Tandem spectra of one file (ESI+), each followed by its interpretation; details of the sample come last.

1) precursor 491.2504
above 33% of base peak: m/z 279.134 [C14H19N2O4+] 263.139 [C14H19N2O3+] 227.103 [C10H15N2O4+]
8-33%: m/z 217.134 [C13H17N2O+] 245.129 [C14H17N2O2+] 199.108 [C9H15N2O3+] 326.172 [C15H24N3O5+ loss of C9H11NO2] 166.087 [C9H12NO2+] 201.124 [C9H17N2O3+] 185.165 [C10H21N2O+] 280.138 265.155 [C14H21N2O3+] 264.143 245.114 [C10H17N2O5+]
below 8%: m/z 229.119 [C10H17N2O4+] 129.102 120.081 [C8H10N+] 246.117
-> C24H35N4O7+; most likely C24H34N4O7 as [M+H]+. No structure assigned. Retention 154 s.

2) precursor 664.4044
above 33% of base peak: m/z 213.124 [C10H17N2O3+] 353.219 [C17H29N4O4+] 424.292
8-33%: m/z 452.287 [C22H38N5O5+] 325.224 [C16H29N4O3+] 254.150 [C12H20N3O3+] 407.266 169.134 [C9H17N2O+] 197.129 [C10H17N2O2+] 308.197 [C16H26N3O3+] 226.155 [C11H20N3O2+]
below 8%: m/z 155.082 [C7H11N2O2+] 214.127 116.071 [C5H10NO2+] 379.271 312.192 425.296 296.197 [C15H26N3O3+]
-> C32H54N7O8+; most likely C32H53N7O8 as [M+H]+. No structure assigned. Class: Polypeptides. Retention 154 s.

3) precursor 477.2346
above 33% of base peak: m/z 263.139 [C14H19N2O3+]
8-33%: m/z 414.133 368.127 [C21H20O6+•] 396.122 133.086 [C6H13O3+] 229.155 [C11H21N2O3+] 264.143
below 8%: m/z 129.102 120.081 [C8H10N+] 297.053 230.159 320.161 [C16H22N3O4+ loss of C7H11NO3] 201.124 [C9H17N2O3+] 217.134 [C13H17N2O+] 110.072 [C5H8N3+] 215.103 [C9H15N2O4+] 187.108 [C8H15N2O3+] 213.087
-> C23H33N4O7+; most likely C23H32N4O7 as [M+H]+. No structure assigned. Retention 160 s.
Candidates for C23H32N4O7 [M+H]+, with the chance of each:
- CC(C)C(N)C(=O)NC(CC(=O)O)C(=O)N1CCCC1C(=O)NC(Cc1ccccc1)C(=O)O (in silico), p=7%
- CC(C)(C)OC(=O)NCC(=O)NCC(=O)N1CCCC1C(=O)NC(Cc1ccccc1)C(=O)O, p=3%
- not listed, p=90%

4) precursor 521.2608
above 33% of base peak: m/z 358.198 [C16H28N3O6+ loss of C9H9NO2] 227.103 [C10H15N2O4+] 233.129 [C13H17N2O2+] 261.124 [C14H17N2O3+] 133.086 [C6H13O3+] 136.076 [C8H10NO+] 243.134 [C11H19N2O4+]
8-33%: m/z 521.261 [C25H37N4O8+ (precursor)] 263.139 [C14H19N2O3+] 390.167 [C19H24N3O6+ loss of C6H13NO2] 199.108 [C9H15N2O3+] 197.129 [C10H17N2O2+] 359.201 177.112 [C8H17O4+] 340.187 [C16H26N3O5+ loss of C9H11NO3] 102.055 [C4H8NO2+] 261.144 [C11H21N2O5+] 408.177 [C19H26N3O7+ loss of C6H11NO]
-> C25H37N4O8+; most likely C25H36N4O8 as [M+H]+. No structure assigned. Retention 166 s.

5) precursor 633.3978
above 33% of base peak: m/z 405.250 [C21H33N4O4+] 387.240 [C21H31N4O3+] 229.155 [C11H21N2O3+] 197.165 [C11H21N2O+]
8-33%: m/z 129.102 342.239 [C17H32N3O4+] 633.399 [C32H53N6O7+ (precursor)] 377.256 274.155 [C15H20N3O2+] 406.253 101.107 [C5H13N2+] 292.166 [C15H22N3O3+] 388.244 211.144 [C11H19N2O2+]
below 8%: m/z 110.071 [C5H8N3+] 120.081 [C8H10N+] 391.198 [C19H27N4O5+] 183.150 [C10H19N2O+]
-> C32H53N6O7+; most likely C32H52N6O7 as [M+H]+. No structure assigned. Retention 157 s.

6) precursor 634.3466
above 33% of base peak: m/z 211.144 [C11H19N2O2+] 183.149 [C10H19N2O+] 340.187 [C16H26N3O5+] 521.261 [C25H37N4O8+ loss of C6H11NO] 293.114 [C14H17N2O5+]
8-33%: m/z 453.271 [C22H37N4O6+ loss of C9H11NO3] 634.345 [C31H48N5O9+ (precursor)] 243.134 [C11H19N2O4+] 324.229 [C17H30N3O3+] 311.124 [C14H19N2O6+] 215.140 [C10H19N2O3+] 522.264
below 8%: m/z 425.277 [C21H37N4O5+] 212.148 590.330 341.191 306.218 [C17H28N3O2+] 503.252
-> C31H48N5O9+; most likely C31H47N5O9 as [M+H]+. No structure assigned. Class: Polypeptides. Retention 173 s.

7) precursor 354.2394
above 33% of base peak: m/z 167.154 [C10H19N2+ loss of C8H13NO4] 195.149 [C11H19N2O+ loss of C7H13NO3] 223.144 [C12H19N2O2+ loss of C6H13NO2]
8-33%: m/z 257.186 [C13H25N2O3+ loss of C5H7NO] 354.239 [C18H32N3O4+ (precursor)]
below 8%: m/z 196.153 224.148 168.158 258.190 100.076 144.102 241.155 211.181
-> C18H32N3O4+; most likely C18H31N3O4 as [M+H]+. No structure assigned. Class: Carboxylic acids and derivatives. Retention 162 s.

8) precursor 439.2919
above 33% of base peak: m/z 326.208 [C16H28N3O4+ loss of C6H11NO] 183.149 [C10H19N2O+] 211.144 [C11H19N2O2+] 229.155 [C11H21N2O3+]
8-33%: m/z 327.211
below 8%: m/z 126.055 [C6H8NO2+] 439.292 [C22H39N4O5+ (precursor)] 212.148 184.153 230.159 195.113 308.197 155.154 167.154
-> C22H39N4O5+; most likely C22H38N4O5 as [M+H]+. No structure assigned. Class: Polypeptides. Retention 170 s.
Candidates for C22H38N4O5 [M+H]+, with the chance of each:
- CC(C)CC(N)C(=O)N1CCCC1C(=O)N1CCCC1C(=O)NC(CC(C)C)C(=O)O, p=9%
- CCC(C)C(N)C(=O)N1CCCC1C(=O)N1CCCC1C(=O)NC(CC(C)C)C(=O)O (in silico), p=7%
- CCC(C)C(NC(=O)C1CCCN1C(=O)C1CCCN1C(=O)C(N)CC(C)C)C(=O)O (in silico), p=4%
- CCC(C)C(N)C(=O)N1CCCC1C(=O)N1CCCC1C(=O)NC(C(=O)O)C(C)CC (in silico), p=4%
- not listed, p=76%

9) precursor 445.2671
above 33% of base peak: m/z 201.087 [C8H13N2O4+] 245.186 [C12H25N2O3+] 173.092 [C7H13N2O3+]
8-33%: m/z 129.102 314.171 [C14H24N3O5+ loss of C6H13NO2] 155.082 [C7H11N2O2+]
below 8%: m/z 132.102 [C6H14NO2+] 202.091 103.039 [C4H7O3+] 246.190 133.086 [C6H13O3+] 102.055 [C4H8NO2+] 315.101 116.071 120.081 110.071 136.076 197.128
-> C20H37N4O7+; most likely C20H36N4O7 as [M+H]+. No structure assigned. Class: Polypeptides. Retention 153 s.

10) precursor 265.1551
above 33% of base peak: m/z 166.087 [C9H12NO2+ loss of C5H9NO] 120.081 [C8H10N+ loss of C6H11NO3]
8-33%: m/z 265.155 [C14H21N2O3+ (precursor)]
below 8%: m/z 167.090 219.149 [C13H19N2O+ loss of CH2O2] 101.060 121.084 123.081 149.060
-> The ion is C14H21N2O3+. Class: Carboxylic acids and derivatives. Retention 161 s.

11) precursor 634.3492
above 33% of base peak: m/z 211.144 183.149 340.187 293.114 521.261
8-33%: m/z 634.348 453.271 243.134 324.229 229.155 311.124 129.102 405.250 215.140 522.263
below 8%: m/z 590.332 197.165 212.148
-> No confident match or formula. Retention 175 s.

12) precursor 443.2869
above 33% of base peak: m/z 330.203 [C15H28N3O5+ loss of C6H11NO] 199.108 [C9H15N2O3+]
8-33%: m/z 183.149 [C10H19N2O+] 233.150 [C10H21N2O4+] 211.144 [C11H19N2O2+] 215.139 [C10H19N2O3+] 443.287 [C21H39N4O6+ (precursor)] 312.192 [C15H26N3O4+ loss of C6H13NO2] 171.113 [C8H15N2O2+] 331.206
below 8%: m/z 313.086 132.102 [C6H14NO2+] 187.144 [C9H19N2O2+] 251.176 [C14H23N2O2+ loss of C7H16N2O4] 243.134 [C11H19N2O4+] 425.277 [C21H37N4O5+ loss of H2O] 294.182 [C15H24N3O3+ loss of C6H15NO3] 268.166
-> C21H39N4O6+; most likely C21H38N4O6 as [M+H]+. No structure assigned. Class: Polypeptides. Retention 167 s.

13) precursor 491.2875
above 33% of base peak: m/z 229.155 [C11H21N2O3+]
8-33%: m/z 263.139 [C14H19N2O3+] 235.144 [C13H19N2O2+]
below 8%: m/z 230.159 136.076 [C8H10NO+] 245.129 [C14H17N2O2+] 217.134 [C13H17N2O+] 227.103 344.183 120.081 229.119 264.143 246.133 183.149 129.102 213.124 199.108 201.124
-> The ion is C25H39N4O6+. Class: Carboxylic acids and derivatives. Retention 168 s.

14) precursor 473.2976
above 33% of base peak: m/z 243.134 [C11H19N2O4+] 231.171 [C11H23N2O3+] 215.139 [C10H19N2O3+]
8-33%: m/z 158.097 [C11H12N+]
below 8%: m/z 244.138 185.108 [C12H13N2+] 298.192 118.086 [C5H12NO2+] 356.219 [C17H30N3O5+ loss of C5H11NO2] 232.174 197.129 183.149 196.076 216.143 185.165 211.144 102.055 148.061
-> C22H41N4O7+; most likely C22H40N4O7 as [M+H]+. No structure assigned. Retention 175 s.

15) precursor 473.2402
above 33% of base peak: m/z 243.134 [C11H19N2O4+] 158.097 [C11H12N+] 231.171 [C11H23N2O3+] 298.192 [C18H24N3O+ loss of C6H9NO5] 185.108 [C12H13N2+] 215.139 [C10H19N2O3+]
8-33%: m/z 196.076 [C13H10NO+] 148.061 [C5H10NO4+] 271.129 [C12H19N2O5+] 299.124 [C13H19N2O6+ loss of C11H14N2] 326.187 [C19H24N3O2+ loss of C5H9NO4] 253.119 [C12H17N2O4+] 261.145 [C11H21N2O5+] 428.307 244.138
below 8%: m/z 302.171 [C13H24N3O5+ loss of C11H9NO] 141.102 [C7H13N2O+] 156.081 [C11H10N+]
-> C24H33N4O6+; most likely C24H32N4O6 as [M+H]+. No structure assigned. Retention 173 s.

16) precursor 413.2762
above 33% of base peak: m/z 154.086 [C8H12NO2+] 197.129 [C10H17N2O2+] 169.134 [C9H17N2O+] 169.097 [C8H13N2O2+] 183.150 [C10H19N2O+] 126.092 [C7H12NO+] 141.102 [C7H13N2O+]
8-33%: m/z 211.144 [C11H19N2O2+] 282.182 [C14H24N3O3+ loss of C6H13NO2] 217.155 [C10H21N2O3+ loss of C10H16N2O2] 413.276 [C20H37N4O5+ (precursor)] 257.129 229.155 [C11H21N2O3+ loss of C9H16N2O2] 142.087 [C7H12NO2+] 129.102 120.081 [C8H10N+] 300.192 [C14H26N3O4+ loss of C6H11NO] 185.129 [C9H17N2O2+]
-> C20H37N4O5+; most likely C20H36N4O5 as [M+H]+. No structure assigned. Retention 169 s.

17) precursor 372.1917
above 33% of base peak: m/z 201.139 [C13H17N2+ loss of C7H9NO4] 257.129 [C15H17N2O2+ loss of C5H9NO2] 229.134 [C14H17N2O+ loss of C6H9NO3]
8-33%: m/z 275.139 [C15H19N2O3+ loss of C5H7NO] 132.081 [C9H10N+] 128.071 [C6H10NO2+] 202.142 372.193 [C20H26N3O4+ (precursor)]
below 8%: m/z 258.133 230.138 120.081 [C8H10N+] 129.102 276.144 116.071 213.124 100.076 110.071 313.103
-> C20H26N3O4+; most likely C20H25N3O4 as [M+H]+. No structure assigned. Class: Carboxylic acids and derivatives. Retention 170 s.

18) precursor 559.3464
above 33% of base peak: m/z 297.156 [C13H21N4O4+] 315.167 [C13H23N4O5+] 400.256 [C18H34N5O5+ loss of C7H13NO3]
8-33%: m/z 410.241 [C19H32N5O5+ loss of C6H15NO3] 382.246 [C18H32N5O4+ loss of C7H15NO4] 269.161 [C12H21N4O3+] 287.172 [C12H23N4O4+] 240.135 [C11H18N3O3+] 201.123 [C9H17N2O3+] 171.113 [C8H15N2O2+] 428.251 [C19H34N5O6+ loss of C6H13NO2] 228.135 [C10H18N3O3+] 173.129 [C8H17N2O2+] 353.219 245.186 [C12H25N2O3+] 296.197 [C15H26N3O3+] 383.228 [C18H31N4O5+ loss of C7H16N2O3] 270.145 [C12H20N3O4+]
-> C25H47N6O8+; most likely C25H46N6O8 as [M+H]+. No structure assigned. Class: Carboxylic acids and derivatives. Retention 180 s.

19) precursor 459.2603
above 33% of base peak: m/z 360.192 [C19H26N3O4+ loss of C5H9NO] 169.134 [C9H17N2O+] 197.129 [C10H17N2O2+] 263.139 [C14H19N2O3+ loss of C10H16N2O2]
8-33%: m/z 361.196
below 8%: m/z 126.055 [C6H8NO2+] 264.143 170.137 459.260 [C24H35N4O5+ (precursor)] 195.113 [C10H15N2O2+] 198.132 129.102 229.119 158.097 201.124 185.108 120.081 294.182
-> C24H35N4O5+; most likely C24H34N4O5 as [M+H]+. No structure assigned. Class: Polypeptides. Retention 172 s.
Candidates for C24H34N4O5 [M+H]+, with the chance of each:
- CC(C)C(N)C(=O)N1CCCC1C(=O)N1CCCC1C(=O)NC(Cc1ccccc1)C(=O)O (in silico), p=23%
- not listed, p=77%

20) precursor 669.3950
above 33% of base peak: m/z 481.278 [C22H37N6O6+ loss of C8H16N2O3] 453.283 311.172 368.193 [C16H26N5O5+] 499.288 [C22H39N6O7+ loss of C8H14N2O2] 283.177 [C13H23N4O3+]
8-33%: m/z 340.199 [C15H26N5O4+] 424.256 436.256 594.362 [C28H48N7O7+ loss of C2H5NO2] 566.367 [C27H48N7O6+ loss of C3H5NO3] 669.395 [C30H53N8O9+ (precursor)] 229.130 [C9H17N4O3+] 212.103 [C9H14N3O3+] 354.214 [C16H28N5O4+] 463.267 482.280 382.209
-> C30H53N8O9+; most likely C30H52N8O9 as [M+H]+. No structure assigned. Class: Polypeptides. Retention 161 s.

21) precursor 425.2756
above 33% of base peak: m/z 209.129 [C11H17N2O2+] 211.144 [C11H19N2O2+] 197.129 [C10H17N2O2+] 310.213 [C16H28N3O3+ loss of C5H9NO2] 183.150 [C10H19N2O+] 116.071 [C5H10NO2+]
8-33%: m/z 181.134 [C10H17N2O+] 279.134 [C14H19N2O4+ loss of C7H18N2O] 153.139 [C9H17N2+] 308.197 [C16H26N3O3+ loss of C5H11NO2] 169.134 [C9H17N2O+] 425.277 [C21H37N4O5+ (precursor)] 215.140 [C10H19N2O3+] 120.081 [C8H10N+] 213.124 [C10H17N2O3+] 214.127 129.103 136.076 [C8H10NO+]
-> C21H37N4O5+; most likely C21H36N4O5 as [M+H]+. No structure assigned. Retention 157 s.

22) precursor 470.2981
above 33% of base peak: m/z 129.102 470.298 [C22H40N5O6+ (precursor)]
8-33%: m/z 260.197 [C12H26N3O3+] 357.214 [C16H29N4O5+ loss of C6H11NO]
below 8%: m/z 229.155 [C11H21N2O3+] 452.288 [C22H38N5O5+ loss of H2O] 339.203 [C16H27N4O4+ loss of C6H13NO2] 211.144 [C11H19N2O2+] 243.171 183.150 183.113 147.113 130.106 148.061 424.292 247.129 427.304 261.145
-> The ion is C22H40N5O6+. Retention 152 s.

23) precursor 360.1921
above 33% of base peak: m/z 217.134 [C13H17N2O+ loss of C6H9NO3] 201.124 [C9H17N2O3+ loss of C10H9NO] 245.129 [C14H17N2O2+ loss of C5H9NO2]
8-33%: m/z 213.124 [C10H17N2O3+ loss of C9H9NO] 118.086 [C5H12NO2+] 132.102 [C6H14NO2+] 197.129 [C10H17N2O2+ loss of C9H9NO2] 116.071 [C5H10NO2+] 263.139 [C14H19N2O3+ loss of C5H7NO] 120.081 [C8H10N+] 229.119 [C10H17N2O4+ loss of C9H9N] 183.113 [C9H15N2O2+ loss of C10H11NO2]
below 8%: m/z 218.137 360.192 [C19H26N3O4+ (precursor)] 202.127 215.139 [C10H19N2O3+ loss of C9H7NO] 246.132 225.124
-> C19H26N3O4+; most likely C19H25N3O4 as [M+H]+. No structure assigned. Class: Polypeptides. Retention 163 s.
Candidates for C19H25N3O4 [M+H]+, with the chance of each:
- Pro-Phe-Pro, O=C(NC(Cc1ccccc1)C(=O)N1CCCC1C(=O)O)C1CCCN1, p=46%
- Phe-Pro-Pro, NC(Cc1ccccc1)C(=O)N1CCCC1C(=O)N1CCCC1C(=O)O, p=19%
- not listed, p=35%

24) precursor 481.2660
above 33% of base peak: m/z 201.124 [C9H17N2O3+] 173.129 [C8H17N2O2+]
8-33%: m/z 281.150 [C14H21N2O4+] 481.263 [C23H37N4O7+ (precursor)] 182.081 [C9H12NO3+] 129.102 254.150 [C12H20N3O3+] 120.081 [C8H10N+] 300.192 [C14H26N3O4+ loss of C9H11NO3]
below 8%: m/z 234.124 [C12H16N3O2+] 255.171 [C13H23N2O3+] 136.076 [C8H10NO+] 202.127 339.240 [C17H31N4O3+ loss of C6H6O4] 110.071 [C5H8N3+] 116.071 [C5H10NO2+] 155.082 [C7H11N2O2+] 226.155 [C11H20N3O2+]
-> C23H37N4O7+; most likely C23H36N4O7 as [M+H]+. No structure assigned. Class: Polypeptides. Retention 157 s.
Candidates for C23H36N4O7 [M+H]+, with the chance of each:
- CCC(C)C(NC(=O)C(N)CO)C(=O)NC(C(=O)NC(Cc1ccc(O)cc1)C(=O)O)C(C)C (in silico), p=6%
- CC(C)CC(NC(=O)C(N)CO)C(=O)NC(C(=O)NC(Cc1ccc(O)cc1)C(=O)O)C(C)C (in silico), p=4%
- not listed, p=90%

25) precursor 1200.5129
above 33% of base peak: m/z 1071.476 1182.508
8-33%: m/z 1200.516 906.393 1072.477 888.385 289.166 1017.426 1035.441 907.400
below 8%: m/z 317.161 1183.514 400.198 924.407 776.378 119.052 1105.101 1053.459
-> Not annotated. Retention 152 s.

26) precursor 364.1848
above 33% of base peak: m/z 364.185 [C16H27N3NaO5+ (precursor)] 265.116 [C11H18N2NaO4+ loss of C5H9NO]
8-33%: m/z 251.137 [C11H20N2NaO3+ loss of C5H7NO2] 247.106 [C11H16N2NaO3+ loss of C5H11NO2] 140.068 [C5H11NNaO2+] 219.111 [C10H16N2NaO2+ loss of C6H11NO3]
below 8%: m/z 154.084 [C6H13NNaO2+] 171.149 [C9H19N2O+ loss of C7H8NNaO4] 110.071 [C5H8N3+] 129.102 164.068 [C7H11NNaO2+] 152.057 269.161 120.081 [C8H10N+] 201.124 [C9H17N2O3+ loss of C7H10NNaO2] 233.126 [C11H18N2NaO2+ loss of C5H9NO3] 169.134 [C9H17N2O+ loss of C7H10NNaO4] 170.137
-> C16H27N3NaO5+; most likely C16H27N3O5 as [M+Na]+. No structure assigned. Retention 161 s.

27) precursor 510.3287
above 33% of base peak: m/z 213.124 [C10H17N2O3+]
8-33%: m/z 296.197 [C15H26N3O3+] 199.144 [C10H19N2O2+] 197.129 [C10H17N2O2+] 116.071 [C5H10NO2+]
below 8%: m/z 214.127 171.149 [C9H19N2O+] 169.134 [C9H17N2O+] 312.192 367.271 395.266 129.102 110.072 120.081 298.213 297.202 136.076 229.155
-> C25H44N5O6+; most likely C25H43N5O6 as [M+H]+. No structure assigned. Class: Polypeptides. Retention 155 s.
Candidates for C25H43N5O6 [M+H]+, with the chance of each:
- CC(C)C(N)C(=O)NC(C(=O)NC(C(=O)N1CCCC1C(=O)N1CCCC1C(=O)O)C(C)C)C(C)C, p=49%
- CC(C)C(N)C(=O)NC(C(=O)N1CCCC1C(=O)NC(C(=O)N1CCCC1C(=O)O)C(C)C)C(C)C, p=3%
- not listed, p=48%

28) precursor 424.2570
above 33% of base peak: m/z 247.156 [C13H19N4O+ loss of C7H15NO4] 275.151 [C14H19N4O2+ loss of C6H15NO3] 269.161 [C12H21N4O3+ loss of C8H13NO2] 219.161 [C12H19N4+] 213.124 [C10H17N2O3+]
8-33%: m/z 293.161 [C14H21N4O3+ loss of C6H13NO2] 110.071 [C5H8N3+] 406.245 [C20H32N5O4+ loss of H2O] 234.124 [C12H16N3O2+ loss of C8H18N2O3] 251.151 [C12H19N4O2+ loss of C8H15NO3] 265.166 [C13H21N4O2+ loss of C7H13NO3] 231.161 [C13H19N4+ loss of C7H15NO5] 128.107 [C7H14NO+] 166.061 [C7H8N3O2+]
below 8%: m/z 248.159 214.127 276.154 249.171 [C13H21N4O+ loss of C7H13NO4]
-> C20H34N5O5+; most likely C20H33N5O5 as [M+H]+. No structure assigned. Class: Polypeptides. Retention 178 s.

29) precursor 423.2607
above 33% of base peak: m/z 213.124 [C10H17N2O3+]
8-33%: m/z 265.119 [C13H17N2O4+ loss of C8H18N2O] 136.076 [C8H10NO+] 293.113 [C14H17N2O5+ loss of C7H18N2] 243.134 [C11H19N2O4+ loss of C10H16N2O] 183.149 [C10H19N2O+]
below 8%: m/z 211.144 [C11H19N2O2+] 214.127 116.071 [C5H10NO2+] 129.102 166.086 [C9H12NO2+] 202.086 [C12H12NO2+] 120.081 423.260 [C21H35N4O5+ (precursor)] 132.102 247.108 197.128 220.097
-> C21H35N4O5+; most likely C21H34N4O5 as [M+H]+. No structure assigned. Class: Polypeptides. Retention 150 s.

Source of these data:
Species: Pseudomonas sp. GM18
Acquired on: Q Exactive
Preparation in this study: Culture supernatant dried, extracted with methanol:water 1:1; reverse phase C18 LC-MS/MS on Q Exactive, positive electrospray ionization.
Extract: methanol-water (1:1)
Material: culture supernatant
Strain: Pseudomonas sp. GM18
Medium: R2A
Method: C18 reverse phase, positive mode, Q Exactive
Study: Populus trees 153 microbial isolates
